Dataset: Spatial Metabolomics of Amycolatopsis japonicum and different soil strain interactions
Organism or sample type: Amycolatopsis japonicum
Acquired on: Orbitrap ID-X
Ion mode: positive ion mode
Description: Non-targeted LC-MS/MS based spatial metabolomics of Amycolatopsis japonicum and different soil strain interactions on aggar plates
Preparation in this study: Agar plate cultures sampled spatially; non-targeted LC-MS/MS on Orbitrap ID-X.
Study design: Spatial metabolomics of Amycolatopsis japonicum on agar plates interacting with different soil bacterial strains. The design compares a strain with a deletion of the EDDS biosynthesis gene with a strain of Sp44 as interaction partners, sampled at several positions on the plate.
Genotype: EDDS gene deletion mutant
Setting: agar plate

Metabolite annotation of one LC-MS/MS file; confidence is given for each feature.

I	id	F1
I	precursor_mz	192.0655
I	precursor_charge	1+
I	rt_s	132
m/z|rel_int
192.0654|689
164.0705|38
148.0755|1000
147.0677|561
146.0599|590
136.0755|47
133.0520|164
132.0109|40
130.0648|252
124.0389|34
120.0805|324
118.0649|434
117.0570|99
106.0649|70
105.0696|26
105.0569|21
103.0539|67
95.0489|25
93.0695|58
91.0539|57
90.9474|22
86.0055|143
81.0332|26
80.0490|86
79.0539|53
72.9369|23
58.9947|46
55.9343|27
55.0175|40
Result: Composition C10H10NO3+; not identified further. Confidence 1.00.
Annotated peaks: 79.0539 C6H7+ (C4H3NO3 lost) | 80.0490 C5H6N+ (C5H4O3 lost) | 91.0539 C7H7+ (C3H3NO3 lost) | 93.0695 C7H9+ (C3HNO3 lost) | 103.0539 C8H7+ (C2H3NO3 lost) | 106.0649 C7H8N+ (C3H2O3 lost) | 118.0649 C8H8N+ (C2H2O3 lost) | 120.0805 C8H10N+ (C2O3 lost) | 130.0648 C9H8N+ (CH2O3 lost) | 133.0520 C8H7NO+• | 136.0755 C8H10NO+ (C2O2 lost) | 146.0599 C9H8NO+ (CH2O2 lost) | 147.0677 C9H9NO+• | 148.0755 C9H10NO+ (CO2 lost) | 192.0654 C10H10NO3+ (precursor)

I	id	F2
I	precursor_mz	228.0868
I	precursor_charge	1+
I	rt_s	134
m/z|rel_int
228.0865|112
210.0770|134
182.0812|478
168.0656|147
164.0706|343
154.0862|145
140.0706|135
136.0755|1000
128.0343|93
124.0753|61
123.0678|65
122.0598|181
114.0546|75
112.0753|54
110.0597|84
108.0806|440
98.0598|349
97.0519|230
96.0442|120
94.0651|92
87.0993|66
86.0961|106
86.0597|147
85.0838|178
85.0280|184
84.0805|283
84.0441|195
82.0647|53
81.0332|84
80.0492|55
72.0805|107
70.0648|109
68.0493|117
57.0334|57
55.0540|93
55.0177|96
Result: Composition C10H14NO5+; not identified further. Confidence 1.00.
Annotated peaks: 55.0177 C3H3O+ (C7H11NO4 lost) | 55.0540 C4H7+ (C6H7NO5 lost) | 57.0334 C3H5O+ (C7H9NO4 lost) | 68.0493 C4H6N+ (C6H8O5 lost) | 70.0648 C4H8N+ (C6H6O5 lost) | 72.0805 C4H10N+ (C6H4O5 lost) | 80.0492 C5H6N+ (C5H8O5 lost) | 81.0332 C5H5O+ (C5H9NO4 lost) | 82.0647 C5H8N+ (C5H6O5 lost) | 84.0441 C4H6NO+ (C6H8O4 lost) | 84.0805 C5H10N+ (C5H4O5 lost) | 85.0280 C4H5O2+ (C6H9NO3 lost) | 86.0597 C4H8NO+ (C6H6O4 lost) | 94.0651 C6H8N+ (C4H6O5 lost) | 96.0442 C5H6NO+ (C5H8O4 lost) | 98.0598 C5H8NO+ (C5H6O4 lost) | 108.0806 C7H10N+ (C3H4O5 lost) | 110.0597 C6H8NO+ (C4H6O4 lost) | 112.0753 C6H10NO+ (C4H4O4 lost) | 114.0546 C5H8NO2+ (C5H6O3 lost) | 122.0598 C7H8NO+ (C3H6O4 lost) | 124.0753 C7H10NO+ (C3H4O4 lost) | 128.0343 C5H6NO3+ (C5H8O2 lost) | 136.0755 C8H10NO+ (C2H4O4 lost) | 140.0706 C7H10NO2+ (C3H4O3 lost) | 154.0862 C8H12NO2+ (C2H2O3 lost) | 164.0706 C9H10NO2+ (CH2O2 + H2O lost) | 168.0656 C8H10NO3+ (C2H4O2 lost) | 182.0812 C9H12NO3+ (CH2O2 lost) | 228.0865 C10H14NO5+ (precursor)

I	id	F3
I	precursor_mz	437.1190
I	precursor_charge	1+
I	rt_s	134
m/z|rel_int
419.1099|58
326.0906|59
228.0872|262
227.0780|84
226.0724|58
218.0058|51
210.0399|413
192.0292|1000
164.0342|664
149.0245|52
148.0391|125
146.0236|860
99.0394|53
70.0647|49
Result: Not annotated.

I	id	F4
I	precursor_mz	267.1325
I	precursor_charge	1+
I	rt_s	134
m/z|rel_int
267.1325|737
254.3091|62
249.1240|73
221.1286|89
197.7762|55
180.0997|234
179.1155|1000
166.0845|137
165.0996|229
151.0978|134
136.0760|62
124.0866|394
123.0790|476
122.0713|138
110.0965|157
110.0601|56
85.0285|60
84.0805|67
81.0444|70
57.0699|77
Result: C11H20N2NaO4+; most likely C11H20N2O4 as [M+Na]+. No structure assigned. Confidence 0.96.
Annotated peaks: 57.0699 C4H9+ | 81.0444 C4H5N2+ (C7H15NaO4 lost) | 84.0805 C5H10N+ (C6H10NNaO4 lost) | 85.0285 C4H5O2+ (C7H15N2NaO2 lost) | 110.0601 C6H8NO+ (C5H12NNaO3 lost) | 110.0965 C7H12N+ (C4H8NNaO4 lost) | 136.0760 C8H10NO+ (C3H10NNaO3 lost) | 165.0996 C7H14N2NaO+ (C4H6O3 lost) | 166.0845 C7H13NNaO2+ (C4H7NO2 lost) | 179.1155 C8H16N2NaO+ (C3H4O3 lost) | 180.0997 C8H15NNaO2+ (C3H5NO2 lost) | 267.1325 C11H20N2NaO4+ (precursor)
Chance of each structure for C11H20N2O4 [M+Na]+: CC(=O)NCCCCCC(NC(C)=O)C(=O)O (in silico) 0.08 | CC(=O)NC(CCCCN(C)C(C)=O)C(=O)O (in silico) 0.07 | none of these 0.85

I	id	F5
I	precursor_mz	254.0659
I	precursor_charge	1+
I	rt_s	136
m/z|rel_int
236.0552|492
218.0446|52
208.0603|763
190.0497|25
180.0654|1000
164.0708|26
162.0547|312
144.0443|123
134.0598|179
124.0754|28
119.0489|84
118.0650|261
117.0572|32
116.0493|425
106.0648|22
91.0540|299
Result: C11H12NO6+; most likely C11H11NO6 as [M+H]+. No structure assigned. Confidence 0.97.
Annotated peaks: 91.0540 C7H7+ (C4H5NO6 lost) | 116.0493 C8H6N+ (C3H6O6 lost) | 118.0650 C8H8N+ (C3H4O6 lost) | 119.0489 C8H7O+ (C3H5NO5 lost) | 134.0598 C8H8NO+ (C3H4O5 lost) | 144.0443 C9H6NO+ (C2H6O5 lost) | 162.0547 C9H8NO2+ (C2H4O4 lost) | 180.0654 C9H10NO3+ (C2H2O3 lost) | 208.0603 C10H10NO4+ (CH2O2 lost) | 218.0446 C11H8NO4+ (2 H2O lost) | 236.0552 C11H10NO5+ (H2O lost)

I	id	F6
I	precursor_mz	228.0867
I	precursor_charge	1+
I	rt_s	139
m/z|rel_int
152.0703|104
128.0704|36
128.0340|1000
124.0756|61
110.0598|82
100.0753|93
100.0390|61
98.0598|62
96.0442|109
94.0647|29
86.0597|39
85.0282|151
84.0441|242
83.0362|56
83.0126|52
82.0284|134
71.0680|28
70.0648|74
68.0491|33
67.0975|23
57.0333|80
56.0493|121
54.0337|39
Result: Composition C10H14NO5+; not identified further. Confidence 0.99.
Annotated peaks: 56.0493 C3H6N+ (C7H8O5 lost) | 57.0333 C3H5O+ (C7H9NO4 lost) | 70.0648 C4H8N+ (C6H6O5 lost) | 82.0284 C4H4NO+ (C6H10O4 lost) | 83.0126 C4H3O2+ (C6H11NO3 lost) | 84.0441 C4H6NO+ (C6H8O4 lost) | 85.0282 C4H5O2+ (C6H9NO3 lost) | 96.0442 C5H6NO+ (C5H8O4 lost) | 98.0598 C5H8NO+ (C5H6O4 lost) | 100.0390 C4H6NO2+ (C6H8O3 lost) | 100.0753 C5H10NO+ (C5H4O4 lost) | 110.0598 C6H8NO+ (C4H6O4 lost) | 124.0756 C7H10NO+ (C3H4O4 lost) | 128.0340 C5H6NO3+ (C5H8O2 lost) | 152.0703 C8H10NO2+ (C2H4O3 lost)

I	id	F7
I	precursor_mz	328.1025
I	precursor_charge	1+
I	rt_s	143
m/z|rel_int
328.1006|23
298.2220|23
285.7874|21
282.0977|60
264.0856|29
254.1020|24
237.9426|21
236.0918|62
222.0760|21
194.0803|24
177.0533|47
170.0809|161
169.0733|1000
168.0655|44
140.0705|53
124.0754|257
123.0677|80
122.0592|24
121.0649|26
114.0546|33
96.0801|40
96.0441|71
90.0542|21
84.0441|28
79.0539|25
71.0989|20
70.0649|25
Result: Ion formula probably C14H18NO8+. Confidence 0.89.
Annotated peaks: 96.0441 C5H6NO+ | 124.0754 C7H10NO+ | 140.0705 C7H10NO2+ (C7H8O6 lost) | 168.0655 C8H10NO3+ (C6H8O5 lost) | 169.0733 C8H11NO3+• | 170.0809 C8H12NO3+ (C6H6O5 lost) | 177.0533 C10H9O3+ (C4H9NO5 lost) | 236.0918 C12H14NO4+ (C2H4O4 lost) | 282.0977 C13H16NO6+ (CH2O2 lost) | 328.1006 C14H18NO8+ (precursor)

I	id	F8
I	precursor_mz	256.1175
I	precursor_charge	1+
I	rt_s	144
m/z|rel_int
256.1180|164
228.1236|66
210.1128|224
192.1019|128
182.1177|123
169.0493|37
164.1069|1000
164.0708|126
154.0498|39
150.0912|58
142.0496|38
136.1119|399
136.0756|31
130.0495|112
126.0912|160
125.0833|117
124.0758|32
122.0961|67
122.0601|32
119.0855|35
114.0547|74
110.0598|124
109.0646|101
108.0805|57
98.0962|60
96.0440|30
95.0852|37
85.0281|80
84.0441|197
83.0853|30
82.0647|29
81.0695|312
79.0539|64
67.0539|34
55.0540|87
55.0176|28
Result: Ion formula probably C12H18NO5+. Another ion of the same compound would help confirm this. Confidence 0.74.
Annotated peaks: 55.0540 C4H7+ | 79.0539 C6H7+ (C6H11NO5 lost) | 81.0695 C6H9+ (C6H9NO5 lost) | 84.0441 C4H6NO+ (C8H12O4 lost) | 85.0281 C4H5O2+ (C8H13NO3 lost) | 98.0962 C6H12N+ (C6H6O5 lost) | 108.0805 C7H10N+ (C5H8O5 lost) | 109.0646 C7H9O+ (C5H9NO4 lost) | 110.0598 C6H8NO+ (C6H10O4 lost) | 114.0547 C5H8NO2+ (C7H10O3 lost) | 122.0961 C8H12N+ (C4H6O5 lost) | 126.0912 C7H12NO+ (C5H6O4 lost) | 130.0495 C5H8NO3+ (C7H10O2 lost) | 136.1119 C9H14N+ (C3H4O5 lost) | 150.0912 C9H12NO+ (C3H6O4 lost) | 164.0708 C9H10NO2+ (C3H8O3 lost) | 164.1069 C10H14NO+ (C2H4O4 lost) | 182.1177 C10H16NO2+ (C2H2O3 lost) | 192.1019 C11H14NO2+ (CH2O2 + H2O lost) | 210.1128 C11H16NO3+ (CH2O2 lost) | 228.1236 C11H18NO4+ (CO lost) | 256.1180 C12H18NO5+ (precursor)

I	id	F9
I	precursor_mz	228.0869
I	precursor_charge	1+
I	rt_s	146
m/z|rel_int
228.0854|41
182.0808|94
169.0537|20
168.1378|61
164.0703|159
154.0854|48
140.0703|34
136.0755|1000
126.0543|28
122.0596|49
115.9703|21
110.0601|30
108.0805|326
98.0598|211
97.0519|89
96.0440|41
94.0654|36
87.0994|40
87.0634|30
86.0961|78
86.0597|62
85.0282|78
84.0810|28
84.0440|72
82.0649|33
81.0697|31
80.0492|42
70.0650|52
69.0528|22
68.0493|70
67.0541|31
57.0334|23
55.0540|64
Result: Composition C10H14NO5+; not identified further. Confidence 1.00.
Annotated peaks: 55.0540 C4H7+ (C6H7NO5 lost) | 68.0493 C4H6N+ (C6H8O5 lost) | 70.0650 C4H8N+ (C6H6O5 lost) | 80.0492 C5H6N+ (C5H8O5 lost) | 84.0440 C4H6NO+ (C6H8O4 lost) | 85.0282 C4H5O2+ (C6H9NO3 lost) | 86.0597 C4H8NO+ (C6H6O4 lost) | 96.0440 C5H6NO+ (C5H8O4 lost) | 98.0598 C5H8NO+ (C5H6O4 lost) | 108.0805 C7H10N+ (C3H4O5 lost) | 122.0596 C7H8NO+ (C3H6O4 lost) | 136.0755 C8H10NO+ (C2H4O4 lost) | 154.0854 C8H12NO2+ (C2H2O3 lost) | 164.0703 C9H10NO2+ (CH2O2 + H2O lost) | 182.0808 C9H12NO3+ (CH2O2 lost) | 228.0854 C10H14NO5+ (precursor)

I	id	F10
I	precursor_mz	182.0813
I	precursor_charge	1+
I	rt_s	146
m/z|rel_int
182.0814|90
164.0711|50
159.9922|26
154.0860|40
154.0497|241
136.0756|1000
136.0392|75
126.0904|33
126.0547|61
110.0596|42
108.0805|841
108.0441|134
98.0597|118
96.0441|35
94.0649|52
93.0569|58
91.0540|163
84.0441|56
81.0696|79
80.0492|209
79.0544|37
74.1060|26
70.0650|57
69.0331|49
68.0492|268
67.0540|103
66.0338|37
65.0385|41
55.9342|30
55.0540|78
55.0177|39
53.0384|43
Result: Composition C9H12NO3+; not identified further. Confidence 1.00.
Annotated peaks: 53.0384 C4H5+ (C5H7NO3 lost) | 55.0540 C4H7+ (C5H5NO3 lost) | 65.0385 C5H5+ (C4H7NO3 lost) | 67.0540 C5H7+ (C4H5NO3 lost) | 68.0492 C4H6N+ (C5H6O3 lost) | 69.0331 C4H5O+ (C5H7NO2 lost) | 70.0650 C4H8N+ (C5H4O3 lost) | 80.0492 C5H6N+ (C4H6O3 lost) | 81.0696 C6H9+ (C3H3NO3 lost) | 84.0441 C4H6NO+ (C5H6O2 lost) | 91.0540 C7H7+ (C2H5NO3 lost) | 94.0649 C6H8N+ (C3H4O3 lost) | 98.0597 C5H8NO+ (C4H4O2 lost) | 108.0441 C6H6NO+ (C3H6O2 lost) | 108.0805 C7H10N+ (C2H2O3 lost) | 110.0596 C6H8NO+ (C3H4O2 lost) | 126.0547 C6H8NO2+ (C3H4O lost) | 136.0392 C7H6NO2+ (C2H6O lost) | 136.0756 C8H10NO+ (CH2O2 lost) | 154.0497 C7H8NO3+ (C2H4 lost) | 164.0711 C9H10NO2+ (H2O lost) | 182.0814 C9H12NO3+ (precursor)

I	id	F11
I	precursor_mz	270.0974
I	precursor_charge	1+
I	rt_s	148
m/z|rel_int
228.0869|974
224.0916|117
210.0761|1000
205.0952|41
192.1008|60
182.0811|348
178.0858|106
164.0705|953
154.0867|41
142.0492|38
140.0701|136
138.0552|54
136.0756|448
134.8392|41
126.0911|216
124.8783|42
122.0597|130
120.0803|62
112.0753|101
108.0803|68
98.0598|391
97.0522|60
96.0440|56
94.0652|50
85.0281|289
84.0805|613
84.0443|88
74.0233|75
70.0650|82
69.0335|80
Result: C12H16NO6+; most likely C12H15NO6 as [M+H]+. No structure assigned. Confidence 0.72.
Annotated peaks: 69.0335 C4H5O+ | 70.0650 C4H8N+ | 74.0233 C2H4NO2+ (C10H12O4 lost) | 84.0443 C4H6NO+ (C8H10O5 lost) | 84.0805 C5H10N+ (C7H6O6 lost) | 85.0281 C4H5O2+ (C8H11NO4 lost) | 94.0652 C6H8N+ (C6H8O6 lost) | 96.0440 C5H6NO+ (C7H10O5 lost) | 98.0598 C5H8NO+ (C7H8O5 lost) | 108.0803 C7H10N+ (C5H6O6 lost) | 112.0753 C6H10NO+ (C6H6O5 lost) | 120.0803 C8H10N+ (C4H6O6 lost) | 122.0597 C7H8NO+ (C5H8O5 lost) | 126.0911 C7H12NO+ (C5H4O5 lost) | 136.0756 C8H10NO+ (C4H6O5 lost) | 138.0552 C7H8NO2+ (C5H8O4 lost) | 140.0701 C7H10NO2+ (C5H6O4 lost) | 154.0867 C8H12NO2+ (C4H4O4 lost) | 164.0705 C9H10NO2+ (C3H6O4 lost) | 178.0858 C10H12NO2+ (C2H4O4 lost) | 182.0811 C9H12NO3+ (C3H4O3 lost) | 192.1008 C11H14NO2+ (CH2O4 lost) | 210.0761 C10H12NO4+ (C2H4O2 lost) | 224.0916 C11H14NO4+ (CH2O2 lost) | 228.0869 C10H14NO5+ (C2H2O lost)
Chance of each structure for C12H15NO6 [M+H]+: CC(=O)OC(C)C1C(=O)N2C(C(=O)O)C(C)C(=O)C12 0.16 | CC(=O)OC(C)C1C(=O)N2C(C(=O)O)=C(C)OCC12 0.05 | none of these 0.79

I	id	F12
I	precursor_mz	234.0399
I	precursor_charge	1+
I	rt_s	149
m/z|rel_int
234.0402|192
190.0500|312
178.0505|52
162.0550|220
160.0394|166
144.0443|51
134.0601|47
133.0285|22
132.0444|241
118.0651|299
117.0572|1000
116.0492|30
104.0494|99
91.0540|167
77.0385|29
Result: Composition C11H8NO5+; not identified further. Confidence 1.00.
Annotated peaks: 104.0494 C7H6N+ (C4H2O5 lost) | 117.0572 C8H7N+• | 118.0651 C8H8N+ (C3O5 lost) | 132.0444 C8H6NO+ (C3H2O4 lost) | 134.0601 C8H8NO+ (C3O4 lost) | 144.0443 C9H6NO+ (C2H2O4 lost) | 160.0394 C9H6NO2+ (C2H2O3 lost) | 162.0550 C9H8NO2+ (C2O3 lost) | 178.0505 C9H8NO3+ (C2O2 lost) | 190.0500 C10H8NO3+ (CO2 lost) | 234.0402 C11H8NO5+ (precursor)

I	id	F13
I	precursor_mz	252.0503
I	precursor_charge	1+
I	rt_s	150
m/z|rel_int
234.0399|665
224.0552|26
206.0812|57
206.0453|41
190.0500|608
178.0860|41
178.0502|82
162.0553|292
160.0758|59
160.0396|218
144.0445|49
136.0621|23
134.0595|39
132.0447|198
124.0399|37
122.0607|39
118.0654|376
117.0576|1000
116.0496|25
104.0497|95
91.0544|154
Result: C11H10NO6+; most likely C11H9NO6 as [M+H]+. No structure assigned. Confidence 0.74.
Annotated peaks: 91.0544 C7H7+ (C4H3NO6 lost) | 104.0497 C7H6N+ (C4H4O6 lost) | 117.0576 C8H7N+• | 118.0654 C8H8N+ (C3H2O6 lost) | 132.0447 C8H6NO+ (C3H4O5 lost) | 144.0445 C9H6NO+ (C2H4O5 lost) | 160.0396 C9H6NO2+ (C2H4O4 lost) | 162.0553 C9H8NO2+ (C2H2O4 lost) | 178.0502 C9H8NO3+ (C2H2O3 lost) | 190.0500 C10H8NO3+ (CH2O3 lost) | 206.0453 C10H8NO4+ (CH2O2 lost) | 234.0399 C11H8NO5+ (H2O lost)
Chance of each structure for C11H9NO6 [M+H]+: 5-(2-oxo-1,3-oxazolidin-3-yl)benzene-1,3-dicarboxylic acid, O=C(O)c1cc(C(=O)O)cc(N2CCOC2=O)c1 0.44 | none of these 0.56

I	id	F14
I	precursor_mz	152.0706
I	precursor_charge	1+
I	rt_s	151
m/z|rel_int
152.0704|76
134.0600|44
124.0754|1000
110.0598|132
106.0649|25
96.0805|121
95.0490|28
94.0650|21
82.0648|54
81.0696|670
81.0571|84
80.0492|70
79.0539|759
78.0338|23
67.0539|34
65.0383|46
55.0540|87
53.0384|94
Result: Composition C8H10NO2+; not identified further. Confidence 1.00.
Annotated peaks: 53.0384 C4H5+ (C4H5NO2 lost) | 55.0540 C4H7+ (C4H3NO2 lost) | 65.0383 C5H5+ (C3H5NO2 lost) | 79.0539 C6H7+ (C2H3NO2 lost) | 80.0492 C5H6N+ (C3H4O2 lost) | 81.0696 C6H9+ (C2HNO2 lost) | 82.0648 C5H8N+ (C3H2O2 lost) | 96.0805 C6H10N+ (C2O2 lost) | 110.0598 C6H8NO+ (C2H2O lost) | 124.0754 C7H10NO+ (CO lost) | 134.0600 C8H8NO+ (H2O lost) | 152.0704 C8H10NO2+ (precursor)

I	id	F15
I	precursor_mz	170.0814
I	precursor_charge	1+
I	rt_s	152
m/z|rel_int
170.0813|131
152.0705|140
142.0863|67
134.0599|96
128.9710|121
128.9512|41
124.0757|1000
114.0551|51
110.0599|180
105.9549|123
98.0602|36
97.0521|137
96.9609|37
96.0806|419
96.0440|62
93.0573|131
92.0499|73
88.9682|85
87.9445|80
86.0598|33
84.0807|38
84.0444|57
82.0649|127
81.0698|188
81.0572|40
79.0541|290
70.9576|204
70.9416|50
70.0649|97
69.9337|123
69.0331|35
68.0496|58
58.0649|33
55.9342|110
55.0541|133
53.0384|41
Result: Composition C8H12NO3+; not identified further. Confidence 0.99.
Annotated peaks: 53.0384 C4H5+ (C4H7NO3 lost) | 55.0541 C4H7+ (C4H5NO3 lost) | 68.0496 C4H6N+ (C4H6O3 lost) | 70.0649 C4H8N+ (C4H4O3 lost) | 79.0541 C6H7+ (C2H5NO3 lost) | 81.0698 C6H9+ (C2H3NO3 lost) | 82.0649 C5H8N+ (C3H4O3 lost) | 84.0444 C4H6NO+ (C4H6O2 lost) | 92.0499 C6H6N+ (C2H6O3 lost) | 93.0573 C6H7N+• | 96.0440 C5H6NO+ (C3H6O2 lost) | 96.0806 C6H10N+ (C2H2O3 lost) | 110.0599 C6H8NO+ (C2H4O2 lost) | 114.0551 C5H8NO2+ (C3H4O lost) | 124.0757 C7H10NO+ (CH2O2 lost) | 134.0599 C8H8NO+ (2 H2O lost) | 142.0863 C7H12NO2+ (CO lost) | 152.0705 C8H10NO2+ (H2O lost) | 170.0813 C8H12NO3+ (precursor)

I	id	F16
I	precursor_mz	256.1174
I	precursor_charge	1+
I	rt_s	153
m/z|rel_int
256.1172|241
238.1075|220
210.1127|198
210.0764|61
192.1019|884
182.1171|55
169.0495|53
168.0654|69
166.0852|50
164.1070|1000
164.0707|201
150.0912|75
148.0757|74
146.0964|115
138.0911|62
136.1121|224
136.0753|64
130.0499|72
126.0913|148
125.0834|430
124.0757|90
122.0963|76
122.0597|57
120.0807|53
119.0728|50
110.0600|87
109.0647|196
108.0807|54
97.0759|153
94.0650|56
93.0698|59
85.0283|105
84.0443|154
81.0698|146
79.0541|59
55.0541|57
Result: Ion formula probably C12H18NO5+. Another ion of the same compound would help confirm this. Confidence 0.72.
Annotated peaks: 55.0541 C4H7+ | 79.0541 C6H7+ (C6H11NO5 lost) | 81.0698 C6H9+ (C6H9NO5 lost) | 84.0443 C4H6NO+ (C8H12O4 lost) | 85.0283 C4H5O2+ (C8H13NO3 lost) | 93.0698 C7H9+ (C5H9NO5 lost) | 94.0650 C6H8N+ (C6H10O5 lost) | 108.0807 C7H10N+ (C5H8O5 lost) | 109.0647 C7H9O+ (C5H9NO4 lost) | 110.0600 C6H8NO+ (C6H10O4 lost) | 120.0807 C8H10N+ (C4H8O5 lost) | 122.0597 C7H8NO+ (C5H10O4 lost) | 122.0963 C8H12N+ (C4H6O5 lost) | 124.0757 C7H10NO+ (C5H8O4 lost) | 126.0913 C7H12NO+ (C5H6O4 lost) | 130.0499 C5H8NO3+ (C7H10O2 lost) | 136.0753 C8H10NO+ (C4H8O4 lost) | 136.1121 C9H14N+ (C3H4O5 lost) | 138.0911 C8H12NO+ (C4H6O4 lost) | 146.0964 C10H12N+ (C2H6O5 lost) | 148.0757 C9H10NO+ (C3H8O4 lost) | 150.0912 C9H12NO+ (C3H6O4 lost) | 164.0707 C9H10NO2+ (C3H8O3 lost) | 164.1070 C10H14NO+ (C2H4O4 lost) | 166.0852 C9H12NO2+ (C3H6O3 lost) | 168.0654 C8H10NO3+ (C4H8O2 lost) | 169.0495 C8H9O4+ (C4H9NO lost) | 182.1171 C10H16NO2+ (C2H2O3 lost) | 192.1019 C11H14NO2+ (CH2O2 + H2O lost) | 210.0764 C10H12NO4+ (C2H6O lost) | 210.1127 C11H16NO3+ (CH2O2 lost) | 238.1075 C12H16NO4+ (H2O lost) | 256.1172 C12H18NO5+ (precursor)

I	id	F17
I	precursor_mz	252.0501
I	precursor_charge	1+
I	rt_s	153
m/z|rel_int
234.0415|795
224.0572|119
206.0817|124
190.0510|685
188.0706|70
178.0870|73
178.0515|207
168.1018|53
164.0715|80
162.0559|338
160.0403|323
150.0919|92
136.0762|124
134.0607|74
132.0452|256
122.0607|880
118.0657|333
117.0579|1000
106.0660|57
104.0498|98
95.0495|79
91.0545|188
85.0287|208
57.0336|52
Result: Composition C11H10NO6+; not identified further. Another ion of the same compound would help confirm this. Confidence 0.98.
Annotated peaks: 57.0336 C3H5O+ (C8H5NO5 lost) | 85.0287 C4H5O2+ (C7H5NO4 lost) | 91.0545 C7H7+ (C4H3NO6 lost) | 95.0495 C6H7O+ (C5H3NO5 lost) | 104.0498 C7H6N+ (C4H4O6 lost) | 117.0579 C8H7N+• | 118.0657 C8H8N+ (C3H2O6 lost) | 122.0607 C7H8NO+ (C4H2O5 lost) | 132.0452 C8H6NO+ (C3H4O5 lost) | 134.0607 C8H8NO+ (C3H2O5 lost) | 136.0762 C8H10NO+ (C3O5 lost)

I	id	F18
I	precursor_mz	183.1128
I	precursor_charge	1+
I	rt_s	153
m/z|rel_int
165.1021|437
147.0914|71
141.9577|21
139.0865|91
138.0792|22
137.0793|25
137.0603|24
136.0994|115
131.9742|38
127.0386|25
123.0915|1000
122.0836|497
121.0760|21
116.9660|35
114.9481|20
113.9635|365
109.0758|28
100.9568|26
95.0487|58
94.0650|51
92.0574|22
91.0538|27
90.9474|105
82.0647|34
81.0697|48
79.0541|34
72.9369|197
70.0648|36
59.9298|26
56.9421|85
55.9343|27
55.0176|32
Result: C9H15N2O2+; most likely C9H14N2O2 as [M+H]+. No structure assigned. Likely class: Diazines. Confidence 0.93.
Annotated peaks: 81.0697 C6H9+ (C3H6N2O2 lost) | 94.0650 C6H8N+ (C3H7NO2 lost) | 95.0487 C6H7O+ (C3H8N2O lost) | 122.0836 C7H10N2+• | 123.0915 C7H11N2+ (C2H4O2 lost) | 136.0994 C8H12N2+• | 139.0865 C7H11N2O+ (C2H4O lost) | 147.0914 C9H11N2+ (2 H2O lost) | 165.1021 C9H13N2O+ (H2O lost)
